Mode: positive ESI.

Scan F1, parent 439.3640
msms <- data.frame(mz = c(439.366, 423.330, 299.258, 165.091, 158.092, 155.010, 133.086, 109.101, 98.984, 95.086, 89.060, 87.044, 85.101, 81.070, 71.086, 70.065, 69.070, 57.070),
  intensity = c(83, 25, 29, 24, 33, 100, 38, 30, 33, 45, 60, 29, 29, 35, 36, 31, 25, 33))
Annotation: C24H46N4O3, seen as [M+H]+: FA 18:1 amide of arginine. Double-bond position and branching are not determined. (N-acyl amide). tR 5.1 min.
Fragment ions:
- m/z 57.070 C4H9+
- m/z 69.070 C5H9+
- m/z 70.065 C4H8N+
- m/z 71.086 C5H11+
- m/z 81.070 C6H9+
- m/z 85.101 C6H13+
- m/z 87.044 C4H7O2+
- m/z 95.086 C7H11+
- m/z 109.101 C8H13+
- m/z 158.092 C6H12N3O2+
- m/z 165.091 C10H13O2+
- m/z 299.258 C18H35O3+
- m/z 439.366 C24H47N4O3+ (precursor)

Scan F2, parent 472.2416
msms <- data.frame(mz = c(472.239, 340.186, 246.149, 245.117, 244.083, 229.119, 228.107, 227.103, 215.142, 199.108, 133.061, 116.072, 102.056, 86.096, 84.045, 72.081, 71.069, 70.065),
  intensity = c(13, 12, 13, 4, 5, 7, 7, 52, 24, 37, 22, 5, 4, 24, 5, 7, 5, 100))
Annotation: Ion C20H34N5O8+, likely [M+H]+ of C20H33N5O8; structure open. tR 0.9 min.
Fragment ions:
- m/z 70.065 C4H8N+
- m/z 72.081 C4H10N+
- m/z 84.045 C4H6NO+
- m/z 86.096 C5H12N+
- m/z 102.056 C4H8NO2+
- m/z 116.072 C5H10NO2+
- m/z 133.061 C4H9N2O3+
- m/z 199.108 C9H15N2O3+
- m/z 215.142 C15H19O+
- m/z 227.103 C10H15N2O4+
- m/z 229.119 C10H17N2O4+
- m/z 245.117 C15H17O3+
- m/z 246.149 C15H20NO2+
- m/z 340.186 C16H26N3O5+
- m/z 472.239 C20H34N5O8+ (precursor)

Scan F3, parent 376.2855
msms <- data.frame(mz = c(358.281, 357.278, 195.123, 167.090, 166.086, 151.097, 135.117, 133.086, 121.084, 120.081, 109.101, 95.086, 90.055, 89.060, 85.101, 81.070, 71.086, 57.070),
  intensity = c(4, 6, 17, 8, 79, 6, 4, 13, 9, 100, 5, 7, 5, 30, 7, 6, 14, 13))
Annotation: C23H37NO3, [M+H]+: N-Tetradecanoylphenylalanine or an isomer (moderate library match). CCCCCCCCCCCCCC(=O)NC(Cc1ccccc1)C(=O)O Chain, branch and double-bond positions are not determined. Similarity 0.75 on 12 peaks. tR 5.6 min.
Fragment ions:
- m/z 57.070 C4H9+
- m/z 71.086 C5H11+
- m/z 81.070 C6H9+
- m/z 85.101 C6H13+
- m/z 95.086 C7H11+
- m/z 109.101 C8H13+
- m/z 120.081 C8H10N+
- m/z 166.086 C9H12NO2+

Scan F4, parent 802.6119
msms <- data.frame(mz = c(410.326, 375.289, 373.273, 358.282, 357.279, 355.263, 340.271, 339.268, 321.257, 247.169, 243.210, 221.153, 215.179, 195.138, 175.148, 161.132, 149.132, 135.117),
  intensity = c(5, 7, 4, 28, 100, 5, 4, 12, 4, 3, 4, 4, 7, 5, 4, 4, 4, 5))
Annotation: No annotation. tR 5.0 min.

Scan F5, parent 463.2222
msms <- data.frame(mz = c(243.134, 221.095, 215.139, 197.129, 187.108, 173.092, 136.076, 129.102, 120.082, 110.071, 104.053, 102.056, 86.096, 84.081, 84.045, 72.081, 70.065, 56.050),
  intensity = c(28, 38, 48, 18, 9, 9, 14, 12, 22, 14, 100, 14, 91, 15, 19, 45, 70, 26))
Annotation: Ion C19H35N4O7S+, likely [M+H]+ of C19H34N4O7S; structure open. tR 2.0 min.
Fragment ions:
- m/z 56.050 C3H6N+
- m/z 70.065 C4H8N+
- m/z 72.081 C4H10N+
- m/z 84.045 C4H6NO+
- m/z 84.081 C5H10N+
- m/z 86.096 C5H12N+
- m/z 102.056 C4H8NO2+
- m/z 104.053 C4H10NS+
- m/z 110.071 C5H8N3+
- m/z 129.102 C6H13N2O+
- m/z 136.076 C8H10NO+
- m/z 173.092 C7H13N2O3+
- m/z 187.108 C8H15N2O3+
- m/z 197.129 C10H17N2O2+
- m/z 215.139 C10H19N2O3+
- m/z 243.134 C11H19N2O4+
Possible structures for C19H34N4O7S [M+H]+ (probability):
- CSCCC(NC(=O)C(CC(C)C)NC(=O)C(N)CCC(=O)O)C(=O)NC(C)C(=O)O (in silico) 13%
- CCC(C)C(NC(=O)C(N)CCC(=O)O)C(=O)NC(CCSC)C(=O)NC(C)C(=O)O (in silico) 3%
- something else 84%

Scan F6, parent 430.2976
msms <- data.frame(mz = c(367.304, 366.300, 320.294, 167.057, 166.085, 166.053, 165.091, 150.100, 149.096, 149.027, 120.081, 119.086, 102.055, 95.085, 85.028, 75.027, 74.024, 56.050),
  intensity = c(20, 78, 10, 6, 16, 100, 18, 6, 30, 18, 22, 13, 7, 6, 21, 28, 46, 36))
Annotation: Ion C23H44NO4S+, likely [M+H]+ of C23H43NO4S; structure open. Class: Carboxylic acids and derivatives. tR 5.5 min.
Fragment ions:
- m/z 56.050 C3H6N+
- m/z 74.024 C2H4NO2+
- m/z 75.027 C3H7S+
- m/z 85.028 C4H5O2+
- m/z 95.085 C7H11+
- m/z 102.055 C4H8NO2+
- m/z 119.086 C9H11+
- m/z 120.081 C8H10N+
- m/z 149.027 C5H9O3S+
- m/z 149.096 C10H13O+
- m/z 165.091 C10H13O2+
- m/z 166.053 C5H12NO3S+
- m/z 320.294 C21H38NO+
- m/z 366.300 C22H40NO3+

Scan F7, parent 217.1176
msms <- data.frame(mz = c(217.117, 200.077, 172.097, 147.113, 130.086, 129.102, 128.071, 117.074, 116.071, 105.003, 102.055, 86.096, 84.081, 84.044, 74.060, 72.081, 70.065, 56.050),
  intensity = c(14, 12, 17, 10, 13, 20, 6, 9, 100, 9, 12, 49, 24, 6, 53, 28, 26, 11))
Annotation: Ion C9H17N2O4+, likely [M+H]+ of C9H16N2O4; structure open. Class: Carboxylic acids and derivatives. tR 0.4 min.
Fragment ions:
- m/z 56.050 C3H6N+
- m/z 70.065 C4H8N+
- m/z 72.081 C4H10N+
- m/z 74.060 C3H8NO+
- m/z 84.044 C4H6NO+
- m/z 84.081 C5H10N+
- m/z 86.096 C5H12N+
- m/z 102.055 C4H8NO2+
- m/z 116.071 C5H10NO2+
- m/z 128.071 C6H10NO2+
- m/z 129.102 C6H13N2O+
- m/z 130.086 C6H12NO2+
- m/z 147.113 C6H15N2O2+
- m/z 172.097 C8H14NO3+
- m/z 217.117 C9H17N2O4+ (precursor)
Possible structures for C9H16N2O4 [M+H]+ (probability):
- H-thr-pro-oh, CC(O)C(N)C(=O)N1CCCC1C(=O)O 45%
- something else 55%

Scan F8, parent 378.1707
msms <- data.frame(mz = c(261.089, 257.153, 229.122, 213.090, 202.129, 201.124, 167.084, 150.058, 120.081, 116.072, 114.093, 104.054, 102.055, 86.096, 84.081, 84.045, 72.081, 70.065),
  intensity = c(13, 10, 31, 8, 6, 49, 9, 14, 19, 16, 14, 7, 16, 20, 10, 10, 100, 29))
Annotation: Ion C15H28N3O6S+, likely [M+H]+ of C15H27N3O6S; structure open. Class: Polypeptides. tR 1.3 min.
Fragment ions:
- m/z 70.065 C4H8N+
- m/z 72.081 C4H10N+
- m/z 84.045 C4H6NO+
- m/z 84.081 C5H10N+
- m/z 86.096 C5H12N+
- m/z 102.055 C4H8NO2+
- m/z 104.054 C4H10NS+
- m/z 120.081 C8H10N+
- m/z 150.058 C5H12NO2S+
- m/z 167.084 C5H15N2O2S+
- m/z 201.124 C9H17N2O3+
- m/z 229.122 C13H15N3O+•
- m/z 261.089 C10H17N2O4S+
Possible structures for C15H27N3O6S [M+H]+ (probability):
- Val-Glu-Met, CSCCC(NC(=O)C(CCC(=O)O)NC(=O)C(N)C(C)C)C(=O)O 50%
- something else 50%

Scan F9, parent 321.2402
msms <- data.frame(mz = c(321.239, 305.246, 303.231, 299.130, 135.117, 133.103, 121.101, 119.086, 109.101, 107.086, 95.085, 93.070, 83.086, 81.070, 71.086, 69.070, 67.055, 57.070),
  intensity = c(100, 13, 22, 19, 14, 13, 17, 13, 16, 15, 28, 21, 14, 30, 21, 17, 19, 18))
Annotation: Tentative: Grindelic acid (C20H32O3, [M+H]+), CC1=CCC2C(C)(C)CCCC2(C)C12CCC(C)(CC(=O)O)O2, or a close isomer. Could also be FA 20:4;O. Class: Lipids and lipid-like molecules > Prenol lipids. tR 5.5 min.
Fragment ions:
- m/z 57.070 C4H9+
- m/z 67.055 C5H7+
- m/z 69.070 C5H9+
- m/z 81.070 C6H9+
- m/z 83.086 C6H11+
- m/z 93.070 C7H9+
- m/z 95.085 C7H11+
- m/z 107.086 C8H11+
- m/z 109.101 C8H13+
- m/z 119.086 C9H11+
- m/z 121.101 C9H13+
- m/z 135.117 C10H15+
- m/z 321.239 C20H33O3+ (precursor)

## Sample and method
Organism or sample type: Mus musculus
Mass spectrometer: Q-Exactive
Preparation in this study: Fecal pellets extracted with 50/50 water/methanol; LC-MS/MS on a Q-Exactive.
Medium: high-fat diet
Setting: In chamber
Material: feces
Latitude and longitude as deposited: 32.84 N, 117.26 W
Dose: 8 weeks
Extract: 50/50 water/methanol
Time: collection 6
Treatment: intermittent hypoxia (IHH)
Cage: 1
Genotype: LDLR knockout
Study: Mouse Fecal Metabolites
Repository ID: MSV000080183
